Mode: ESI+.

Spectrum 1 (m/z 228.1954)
55.054 15 C4H7+ (C9H19NO2 lost)
67.054 27 C5H7+ (C8H19NO2 lost)
69.070 20 C5H9+ (C8H17NO2 lost)
71.049 6 C4H7O+ (C9H19NO lost)
81.070 41 C6H9+ (C7H17NO2 lost)
83.085 44 C6H11+ (C7H15NO2 lost)
85.065 7 C5H9O+ (C8H17NO lost)
93.070 12 C7H9+ (C6H17NO2 lost)
95.085 100 C7H11+ (C6H15NO2 lost)
97.065 9 C6H9O+ (C7H17NO lost)
97.101 32 C7H13+ (C6H13NO2 lost)
105.070 6 C8H9+ (C5H17NO2 lost)
107.085 9 C8H11+ (C5H15NO2 lost)
109.101 63 C8H13+ (C5H13NO2 lost)
111.080 11 C7H11O+ (C6H15NO lost)
111.117 6 C8H15+ (C5H11NO2 lost)
119.085 15 C9H11+ (C4H15NO2 lost)
123.117 9 C9H15+ (C4H11NO2 lost)
133.101 18 C10H13+ (C3H13NO2 lost)
135.117 6 C10H15+ (C3H11NO2 lost)
137.096 9
147.116 11 C11H15+ (C2H11NO2 lost)
149.132 8 C11H17+ (C2H9NO2 lost)
151.148 12 C11H19+ (C2H7NO2 lost)
175.148 67 C13H19+ (2 H2O + NH3 lost)
193.158 30 C13H21O+ (H2O + NH3 lost)
211.169 11 C13H23O2+ (NH3 lost)
228.195 15 precursor
Composition C13H26NO2+; not identified further. Estimated probability 1.00. Retention time: 8.4 min.

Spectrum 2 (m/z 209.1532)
59.037 24
67.054 43 C5H7+ (C8H14O2 lost)
79.054 16 C6H7+ (C7H14O2 lost)
81.070 98 C6H9+ (C7H12O2 lost)
83.085 14 C6H11+ (C7H10O2 lost)
93.070 37 C7H9+ (C6H12O2 lost)
95.085 100 C7H11+ (C6H10O2 lost)
97.065 19 C6H9O+ (C7H12O lost)
107.085 48 C8H11+ (C5H10O2 lost)
109.101 21 C8H13+ (C5H8O2 lost)
114.091 21
121.101 18 C9H13+ (C4H8O2 lost)
131.085 33 C10H11+ (C3H10O2 lost)
147.116 17 C11H15+ (C2H6O2 lost)
149.096 18 C10H13O+ (C3H8O lost)
149.132 30 C11H17+ (C2H4O2 lost)
151.039 27
154.049 64
163.148 18 C12H19+ (CH2O2 lost)
165.091 15 C10H13O2+ (C3H8 lost)
167.070 22
167.106 14 C10H15O2+ (C3H6 lost)
168.064 12
169.049 16
173.132 86 C13H17+ (2 H2O lost)
174.136 17
191.143 42 C13H19O+ (H2O lost)
209.153 72 precursor
Composition C13H21O2+; not identified further. Estimated probability 0.99. Retention time: 8.4 min.

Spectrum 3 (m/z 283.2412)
57.070 12 C4H9+
69.070 12 C5H9+
71.085 8 C5H11+
81.070 15 C6H9+
83.085 13 C6H11+
93.070 9 C7H9+ (C14H22 lost)
95.085 19 C7H11+ (C14H20 lost)
97.101 10 C7H13+ (C14H18 lost)
107.085 11 C8H11+ (C13H20 lost)
109.101 15 C8H13+ (C13H18 lost)
119.085 7 C9H11+ (C12H20 lost)
121.101 12 C9H13+ (C12H18 lost)
133.101 11 C10H13+ (C11H18 lost)
135.117 19 C10H15+ (C11H16 lost)
145.101 10 C11H13+ (C10H18 lost)
147.116 23 C11H15+ (C10H16 lost)
149.132 14 C11H17+ (C10H14 lost)
159.116 13 C12H15+ (C9H16 lost)
161.132 15 C12H17+ (C9H14 lost)
173.132 16 C13H17+ (C8H14 lost)
175.148 8 C13H19+ (C8H12 lost)
187.148 11 C14H19+ (C7H12 lost)
199.148 9 C15H19+ (C6H12 lost)
201.163 22 C15H21+ (C6H10 lost)
213.163 8 C16H21+ (C5H10 lost)
215.179 7 C16H23+ (C5H8 lost)
227.179 10 C17H23+ (C4H8 lost)
283.241 100 precursor
Composition C21H31+; not identified further. Estimated probability 0.95. Retention time: 8.4 min.
Structure candidates for C21H34O2 [M+H-2H2O]+, most likely first: C=CC1CCC2C3C(O)CC4CC(O)CCC4(C)C3CCC12C (0.10) | C=CC1CCC2C3CCC4CC(O)CCC4(C)C3CC(O)C12C (0.09) | none of these (0.81)

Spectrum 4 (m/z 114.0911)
55.054 1 C4H7+ (C2H5NO lost)
67.029 2
67.054 1 C5H7+ (CH5NO lost)
68.049 1 C4H6N+ (C2H6O lost)
69.033 12 C4H5O+ (C2H7N lost)
69.070 6 C5H9+ (CH3NO lost)
70.029 1 C3H4NO+ (C3H8 lost)
70.037 1
70.065 1 C4H8N+ (C2H4O lost)
72.044 1 C3H6NO+ (C3H6 lost)
72.081 3 C4H10N+ (C2H2O lost)
73.065 1 C4H9O+ (C2H3N lost)
79.054 4 C6H7+ (H2O + NH3 lost)
86.096 1 C5H12N+ (CO lost)
96.081 5 C6H10N+ (H2O lost)
97.065 2 C6H9O+ (NH3 lost)
114.091 100 precursor
Composition C6H12NO+; not identified further. Estimated probability 1.00. Retention time: 8.3 min.

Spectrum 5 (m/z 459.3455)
55.054 10 C4H7+
57.070 12 C4H9+
67.054 18 C5H7+
69.033 10 C4H5O+
69.070 55 C5H9+
81.070 29 C6H9+
83.049 17 C5H7O+
83.085 23 C6H11+
85.065 19 C5H9O+
93.070 9 C7H9+
95.085 27 C7H11+
105.070 10 C8H9+
107.085 11 C8H11+
109.028 52 C6H5O2+
109.101 14 C8H13+
121.101 10 C9H13+
123.007 11
123.117 9 C9H15+
125.132 8 C9H17+
133.101 8 C10H13+
135.117 8 C10H15+
137.023 100 C7H5O3+
161.059 24 C10H9O2+
179.070 47 C10H11O3+
285.184 9 C19H25O2+ (C10H22O2 lost)
285.221 8 C20H29O+ (C9H18O3 lost)
309.278 38 C20H37O2+ (C9H10O2 lost)
310.281 11
Composition C29H47O4+; not identified further. Estimated probability 0.99. Retention time: 8.5 min.

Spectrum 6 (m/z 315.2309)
55.054 4 C4H7+
57.070 8 C4H9+
69.070 39 C5H9+
71.085 3 C5H11+
81.070 6 C6H9+
83.085 11 C6H11+
93.070 10 C7H9+
95.085 8 C7H11+
105.070 3 C8H9+
107.085 10 C8H11+
109.101 3 C8H13+
119.085 3 C9H11+ (C12H20O2 lost)
121.101 7 C9H13+ (C12H18O2 lost)
125.132 2 C9H17+ (C12H14O2 lost)
131.085 3 C10H11+ (C11H20O2 lost)
133.101 2 C10H13+ (C11H18O2 lost)
135.116 3 C10H15+ (C11H16O2 lost)
143.085 3 C11H11+ (C10H20O2 lost)
145.101 4 C11H13+ (C10H18O2 lost)
147.116 4 C11H15+ (C10H16O2 lost)
149.132 16 C11H17+ (C10H14O2 lost)
157.101 3 C12H13+ (C9H18O2 lost)
163.148 2 C12H19+ (C9H12O2 lost)
173.096 4 C12H13O+ (C9H18O lost)
185.132 3 C14H17+ (C7H14O2 lost)
191.106 4 C12H15O2+ (C9H16 lost)
199.148 4 C15H19+ (C6H12O2 lost)
315.231 100 precursor
Composition C21H31O2+; not identified further. Estimated probability 1.00. Retention time: 8.5 min.

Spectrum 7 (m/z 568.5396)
57.070 2
72.081 3
102.091 3
123.117 4 C9H15+
127.111 5 C8H15O+
170.154 27 C10H20NO+
184.169 100 C11H22NO+
185.173 6
311.294 4 C20H39O2+
368.351 16 C23H46NO2+
550.530 2
551.514 3
568.539 95 precursor
Ion C34H70N3O3+; neutral C34H69N3O3, RDBE 2; structure open. Retention time: 8.4 min.

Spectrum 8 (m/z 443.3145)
55.054 7 C4H7+
57.070 13 C4H9+
69.070 76 C5H9+
81.070 29 C6H9+
83.085 24 C6H11+
93.070 9 C7H9+
95.085 13 C7H11+
97.065 10 C6H9O+
107.085 10 C8H11+
109.101 11 C8H13+
111.080 6 C7H11O+
119.085 6 C9H11+
121.101 9 C9H13+
123.116 6 C9H15+
125.132 7
133.101 8 C10H13+
135.116 6 C10H15+
145.101 7 C11H13+
147.116 9 C11H15+
149.132 7 C11H17+
161.132 6 C12H17+
283.169 9 C19H23O2+ (C9H20O2 lost)
299.200 6
371.257 8
407.293 8 C28H39O2+ (2 H2O lost)
425.304 19 C28H41O3+ (H2O lost)
426.096 8
443.314 100 precursor
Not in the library, but it fragments like Ergosterol peroxide (CC(C)C(C)C=CC(C)C1CCC2C1(C)CCC1C23C=CC2(CC(O)CCC12C)OO3) offset by +13.9793 = +O -H2. (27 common, 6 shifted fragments) Likely C28H42O4, observed as [M+H]+. Treat the relationship as a lead only. Retention time: 8.4 min.

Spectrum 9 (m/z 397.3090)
69.070 37 C5H9+
81.070 17 C6H9+
95.085 10 C7H11+
99.080 12 C6H11O+
105.070 11 C8H9+
109.101 13 C8H13+
121.101 10 C9H13+
133.101 10 C10H13+
135.116 15 C10H15+
143.085 11 C11H11+
145.101 13 C11H13+
147.116 29 C11H15+
149.132 14 C11H17+
157.101 12 C12H13+
159.116 20 C12H15+
161.132 28 C12H17+
171.116 9 C13H15+
173.132 9 C13H17+
175.148 9 C13H19+
181.122 13 C11H17O2+
213.163 12 C16H21+ (C11H20O2 lost)
215.179 37 C16H23+ (C11H18O2 lost)
253.194 100 C19H25+ (C8H16O2 lost)
254.198 12
271.205 12 C19H27O+ (C8H14O lost)
283.241 21 C21H31+ (C6H10O2 lost)
379.298 21 C27H39O+ (H2O lost)
397.309 69 precursor
Composition C27H41O2+; not identified further. Estimated probability 1.00. Retention time: 8.4 min.

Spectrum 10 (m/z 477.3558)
67.054 2
81.070 2
85.065 7 C5H9O+
95.085 4
109.101 2
113.059 5 C6H9O2+
143.085 2
145.101 3
147.116 6 C11H15+
157.101 4
159.116 3
161.132 5 C12H17+
173.132 4
227.179 3
253.194 60 C19H25+
254.198 7
285.220 100 C20H29O+ (C9H20O4 lost)
286.224 13
306.278 3
315.267 2
317.246 51 C21H33O2+ (C8H16O3 lost)
318.250 7
401.303 6 C26H41O3+ (C3H8O2 lost)
427.319 6 C28H43O3+ (CH6O2 lost)
459.346 24 C29H47O4+ (H2O lost)
460.349 5
477.358 14 precursor
Composition C29H49O5+; not identified further. Estimated probability 0.99. Retention time: 8.5 min.

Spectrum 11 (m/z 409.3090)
55.054 4
57.070 18 C4H9+
67.054 3
69.070 100 C5H9+
70.073 3
81.070 5 C6H9+
83.085 30 C6H11+
95.085 5 C7H11+
109.101 5 C8H13+
123.117 2
125.132 32 C9H17+
155.085 6 C12H11+
171.116 6 C13H15+
173.096 3
183.116 6 C14H15+
195.117 2
197.132 3
213.127 3
223.148 3
225.127 3
225.163 3
249.163 6 C19H21+ (C9H20O2 lost)
265.158 6 C19H21O+ (C9H20O lost)
267.174 11 C19H23O+ (C9H18O lost)
279.210 3
321.221 3
391.299 6 C28H39O+ (H2O lost)
409.309 29 precursor
Composition C28H41O2+; not identified further. Estimated probability 0.97. Retention time: 8.5 min.

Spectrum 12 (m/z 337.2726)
55.054 19 C4H7+
57.034 17 C3H5O+
57.070 6 C4H9+
67.054 43 C5H7+
69.070 36 C5H9+
79.054 10 C6H7+
81.070 57 C6H9+
83.085 24 C6H11+
91.054 8 C7H7+
93.070 16 C7H9+
95.085 50 C7H11+
97.065 5 C6H9O+
97.101 15 C7H13+
105.070 7 C8H9+
107.085 13 C8H11+
109.101 25 C8H13+
119.085 9 C9H11+
121.101 11 C9H13+
123.116 13 C9H15+
133.101 10 C10H13+
135.116 8 C10H15+
137.132 5 C10H17+
147.116 7 C11H15+ (C10H22O3 lost)
149.132 5 C11H17+ (C10H20O3 lost)
161.132 6 C12H17+ (C9H20O3 lost)
231.954 6
263.236 6 C18H31O+ (C3H6O2 lost)
337.272 100 precursor
Composition C21H37O3+; not identified further. Estimated probability 1.00. Retention time: 8.4 min.

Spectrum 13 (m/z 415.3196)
57.034 3
69.070 16
81.070 4
95.085 3
97.065 8
107.085 8 C8H11+
109.101 8 C8H13+
115.075 5 C6H11O2+
119.085 3 C9H11+
121.101 11 C9H13+
125.096 25 C8H13O+
127.111 4
133.101 6 C10H13+
145.101 5 C11H13+
147.116 10 C11H15+
157.101 16 C12H13+
159.116 9 C12H15+
171.116 4 C13H15+
173.132 3 C13H17+
175.111 6 C12H15O+
197.132 4 C15H17+
253.194 52 C19H25+ (C8H18O3 lost)
254.198 6
271.205 100 C19H27O+ (C8H16O2 lost)
272.208 13
283.241 3 C21H31+ (C6H12O3 lost)
397.308 3
415.319 26 precursor
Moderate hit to diosgenin, CC1CCC2(OC1)OC1CC3C4CC=C5CC(O)CCC5(C)C4CCC3(C)C1C2C; C27H42O3 as [M+H]+. The formula is firmer than the structure. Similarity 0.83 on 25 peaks. Retention time: 8.4 min.

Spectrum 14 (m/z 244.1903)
55.054 16 C4H7+ (C9H19NO3 lost)
67.054 24 C5H7+ (C8H19NO3 lost)
69.070 23 C5H9+ (C8H17NO3 lost)
81.070 66 C6H9+ (C7H17NO3 lost)
83.085 49 C6H11+ (C7H15NO3 lost)
93.070 22 C7H9+ (C6H17NO3 lost)
95.085 51 C7H11+ (C6H15NO3 lost)
97.065 19 C6H9O+ (C7H17NO2 lost)
97.101 40 C7H13+ (C6H13NO3 lost)
107.085 36 C8H11+ (C5H15NO3 lost)
109.101 14 C8H13+ (C5H13NO3 lost)
111.080 20 C7H11O+ (C6H15NO2 lost)
121.101 35 C9H13+ (C4H13NO3 lost)
131.085 15 C10H11+ (C3H15NO3 lost)
133.101 43
144.080 53
147.116 11 C11H15+ (C2H11NO3 lost)
149.132 20 C11H17+ (C2H9NO3 lost)
163.148 76 C12H19+ (CH7NO3 lost)
173.132 35 C13H17+ (H9NO3 lost)
180.174 17 C12H22N+ (CH2O2 + H2O lost)
181.158 42 C12H21O+ (CH5NO2 lost)
191.143 22 C13H19O+ (2 H2O + NH3 lost)
198.185 12 C12H24NO+ (CH2O2 lost)
209.153 66 C13H21O2+ (H2O + NH3 lost)
226.180 100 C13H24NO2+ (H2O lost)
227.163 18 C13H23O3+ (NH3 lost)
244.190 17 precursor
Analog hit: Brassylic acid | O=C(O)CCCCCCCCCCCC(=O)O | [M+H]+ | delta -0.9840 | +HN -O. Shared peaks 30, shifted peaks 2. Likely C13H25NO3, observed as [M+H]+. The link is tentative. Retention time: 8.4 min.

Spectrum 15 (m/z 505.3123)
121.028 1
123.044 1
151.039 3 C8H7O3+
177.054 1
217.047 12 C10H10NaO4+
221.078 4 C10H14NaO4+
249.073 59 C11H14NaO5+
250.076 3
355.224 1
463.274 9
464.279 7
465.291 2
473.286 6 C26H42NaO6+ (CH4O lost)
505.312 100 precursor
Ion C27H46NaO7+, likely [M+Na]+ of C27H46O7; structure open. Estimated probability 0.99. Retention time: 8.5 min.

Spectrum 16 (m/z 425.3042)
57.070 16 C4H9+
69.070 93 C5H9+
81.070 22 C6H9+
83.085 34 C6H11+
93.070 9 C7H9+
95.085 21 C7H11+
107.085 15 C8H11+
109.101 14 C8H13+
119.085 8 C9H11+
121.065 10 C8H9O+
121.101 12 C9H13+
123.117 11 C9H15+
125.132 12 C9H17+
173.096 9 C12H13O+
189.091 37 C12H13O2+
213.127 10 C15H17O+
223.148 9 C17H19+
229.122 9 C15H17O2+ (C13H24O lost)
231.137 19 C15H19O2+ (C13H22O lost)
239.143 8 C17H19O+ (C11H22O2 lost)
241.158 13 C17H21O+ (C11H20O2 lost)
283.169 16 C19H23O2+ (C9H18O lost)
301.179 12 C19H25O3+ (C9H16 lost)
327.231 17 C22H31O2+ (C6H10O lost)
389.283 9 C28H37O+ (2 H2O lost)
407.293 50 C28H39O2+ (H2O lost)
408.297 10
425.304 100 precursor
Composition C28H41O3+; not identified further. Estimated probability 1.00. Retention time: 8.3 min.

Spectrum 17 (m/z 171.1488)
55.054 4 C4H7+ (C5H12N2O lost)
57.070 3 C4H9+ (C5H10N2O lost)
67.054 2
69.070 4 C5H9+ (C4H10N2O lost)
72.044 36 C3H6NO+ (C6H13N lost)
81.070 3
83.085 12 C6H11+ (C3H8N2O lost)
84.044 5 C4H6NO+ (C5H13N lost)
89.071 65 C3H9N2O+ (C6H10 lost)
93.070 1
97.065 2
100.112 5 C6H14N+ (C3H5NO lost)
102.018 2
107.085 3 C8H11+ (CH8N2O lost)
109.101 4 C8H13+ (CH6N2O lost)
111.044 3
111.080 3 C7H11O+ (C2H8N2 lost)
125.059 4
125.096 2
130.050 9
135.080 1
135.116 2
139.073 2
143.085 3
153.054 2
153.091 3
153.127 2
171.149 100 precursor
Ion C9H19N2O+, likely [M+H]+ of C9H18N2O; structure open. Estimated probability 0.94. Retention time: 8.4 min.
Structure candidates for C9H18N2O [M+H]+, most likely first: 3-Cyclohexyl-1,1-dimethylurea, CN(C)C(=O)NC1CCCCC1 (0.14) | none of these (0.86)

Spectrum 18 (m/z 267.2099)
69.070 13 C5H9+ (C15H18 lost)
81.070 6 C6H9+ (C14H18 lost)
83.085 7 C6H11+ (C14H16 lost)
93.069 5 C7H9+ (C13H18 lost)
95.085 8 C7H11+ (C13H16 lost)
105.070 10 C8H9+ (C12H18 lost)
109.101 9 C8H13+ (C12H14 lost)
119.085 24 C9H11+ (C11H16 lost)
121.101 6 C9H13+ (C11H14 lost)
123.117 7 C9H15+ (C11H12 lost)
131.085 8 C10H11+ (C10H16 lost)
133.101 10 C10H13+ (C10H14 lost)
135.117 6 C10H15+ (C10H12 lost)
136.062 12
145.101 13 C11H13+ (C9H14 lost)
157.101 8 C12H13+ (C8H14 lost)
159.117 7 C12H15+ (C8H12 lost)
169.101 7 C13H13+ (C7H14 lost)
171.116 8 C13H15+ (C7H12 lost)
175.148 5 C13H19+ (C7H8 lost)
183.116 8 C14H15+ (C6H12 lost)
185.132 25 C14H17+ (C6H10 lost)
197.132 21 C15H17+ (C5H10 lost)
199.148 5 C15H19+ (C5H8 lost)
211.148 28 C16H19+ (C4H8 lost)
225.163 6 C17H21+ (C3H6 lost)
249.164 10
267.210 100 precursor
Composition C20H27+; not identified further. Estimated probability 1.00. Retention time: 8.3 min.

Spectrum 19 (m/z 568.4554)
57.070 3
62.060 5 C2H8NO+
67.054 2
81.070 15 C6H9+
84.081 7 C5H10N+
95.085 3
102.091 32 C5H12NO+
123.117 40 C9H15+
128.107 2
168.138 5 C10H18NO+
169.142 2
184.169 5 C11H22NO+
311.294 45 C20H39O2+
312.297 4
328.320 2
368.351 100 C23H46NO2+
369.354 13
394.366 5 C25H48NO2+ (C8H14O4 lost)
568.456 49 precursor
Ion C33H62NO6+, likely [M+H]+ of C33H61NO6; structure open. Estimated probability 0.97. Retention time: 8.3 min.
Structure candidates for C33H61NO6 [M+H]+, most likely first: CCCCCCCCCCCCCCCCCC(=O)OCCN1C(C)(C)CC(OC(=O)CCC(=O)O)CC1(C)C (in silico) (0.22) | none of these (0.78)

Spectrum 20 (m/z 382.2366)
57.070 9 C4H9+
69.070 20 C5H9+
81.070 22 C6H9+
83.085 9 C6H11+
91.054 8 C7H7+
95.085 16 C7H11+
105.070 10 C8H9+
107.085 12 C8H11+
109.101 14 C8H13+
121.101 11 C9H13+
134.096 14 C9H12N+
135.117 9 C10H15+
138.055 13 C7H8NO2+
145.101 12 C11H13+
147.117 12 C11H15+
149.132 10 C11H17+
159.116 11 C12H15+
161.132 14 C12H17+
177.163 15 C13H21+
178.086 100 C10H12NO2+
201.163 17 C15H21+ (C9H11NO3 lost)
239.179 9 C18H23+ (C6H9NO3 lost)
249.065 25
314.175 11 C19H24NO3+ (C5H8 lost)
323.117 22
351.112 23
364.226 8 C24H30NO2+ (H2O lost)
382.235 67 precursor
Tentative composition C24H32NO3+. Estimated probability 0.78. Retention time: 8.4 min.

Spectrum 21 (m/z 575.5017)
55.054 14 C4H7+
57.070 48 C4H9+
67.054 58 C5H7+
69.070 29 C5H9+
71.085 40 C5H11+
79.054 11 C6H7+
81.070 78 C6H9+
83.085 29 C6H11+
85.101 27 C6H13+
91.054 7 C7H7+
93.070 16 C7H9+
95.085 76 C7H11+
97.101 18 C7H13+
105.070 6 C8H9+
107.085 10 C8H11+
109.101 40 C8H13+
119.085 7 C9H11+
121.101 11 C9H13+
123.117 24 C9H15+
133.101 8 C10H13+
135.117 7 C10H15+
137.132 8 C10H17+
147.116 6 C11H15+
163.039 14 C9H7O3+
175.148 5 C13H19+
239.236 9 C16H31O+
263.236 9 C18H31O+
575.502 100 precursor
Ion C37H67O4+, likely [M+H-H2O]+ of C37H68O5; structure open. Estimated probability 0.95. Retention time: 8.4 min.

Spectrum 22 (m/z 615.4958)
55.054 8 C4H7+
67.054 28 C5H7+
69.070 15 C5H9+
79.054 9 C6H7+
81.070 42 C6H9+
83.085 14 C6H11+
93.070 17 C7H9+
95.085 38 C7H11+
97.101 10 C7H13+
105.070 9 C8H9+
107.085 15 C8H11+
109.101 22 C8H13+
119.085 12 C9H11+
121.101 20 C9H13+
123.116 14 C9H15+
133.101 14 C10H13+
135.116 15 C10H15+
145.101 9 C11H13+
147.116 11 C11H15+
149.132 12 C11H17+
161.132 10 C12H17+
163.148 8 C12H19+
173.132 9 C13H17+
261.221 13 C18H29O+
335.257 13 C21H35O3+
337.273 17 C21H37O3+
597.486 11 C39H65O4+ (H2O lost)
615.496 100 precursor
Composition C39H67O5+; not identified further. Class: Glycerolipids. Estimated probability 0.99. Retention time: 8.4 min.

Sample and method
Sample origin: Alternaria
Mass spectrometer: Q Exactive
Study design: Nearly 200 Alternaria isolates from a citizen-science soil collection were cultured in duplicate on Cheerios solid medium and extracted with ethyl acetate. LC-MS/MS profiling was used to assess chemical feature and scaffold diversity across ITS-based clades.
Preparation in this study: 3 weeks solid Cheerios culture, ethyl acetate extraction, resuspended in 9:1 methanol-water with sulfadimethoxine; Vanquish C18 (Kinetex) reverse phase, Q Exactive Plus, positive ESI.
This injection: method: C18 reverse phase, positive ESI, Q Exactive; material: fungal culture extract; time: 3 weeks; extract: ethyl acetate
Study: Chemical and Genetic Fungal Diversity
Repository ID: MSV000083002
